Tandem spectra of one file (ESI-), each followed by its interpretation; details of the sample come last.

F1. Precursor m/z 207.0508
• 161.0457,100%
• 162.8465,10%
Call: The ion is C7H11O7-. Confidence 1.00. Retention 631 s. CE 35.
Peaks:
  m/z 161.0457 C6H9O5- (loss of CH2O2)

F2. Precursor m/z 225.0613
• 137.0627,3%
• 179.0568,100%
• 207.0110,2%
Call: The ion is C7H13O8-. Confidence 1.00. Retention 1167 s. CE 35.
Peaks:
  m/z 179.0568 C6H11O6- (loss of CH2O2)

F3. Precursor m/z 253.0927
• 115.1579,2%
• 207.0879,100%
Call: The ion is C9H17O8-. Confidence 0.95. Retention 1505 s. CE 35.
Peaks:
  m/z 207.0879 C8H15O6- (loss of CH2O2)

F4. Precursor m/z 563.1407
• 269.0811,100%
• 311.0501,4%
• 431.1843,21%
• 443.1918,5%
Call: The ion is C26H27O14-. Confidence 0.91. Retention 2829 s. CE 35.
Peaks:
  m/z 269.0811 C16H13O4-
Chance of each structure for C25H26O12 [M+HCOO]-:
  6'-Malonyl-3-Glu Medicarpin (NMR), COc1ccc2c(c1)OC1c3ccc(OC4OC(COC(=O)CC(=O)O)C(O)C(O)C4O)cc3OCC21, p=0.31
  not listed, p=0.69

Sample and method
Listed for the study as a whole: Petroselinum crispum, blank sample
Instrument: LTQ-FT (Thermo Fisher Scientific)
Sample metadata: tissue: shoot; organism: Petroselinum crispum; treatment: cultivation shelf grown; cultivar: Paramount
Dataset: LC-MS analysis of parsley
Repository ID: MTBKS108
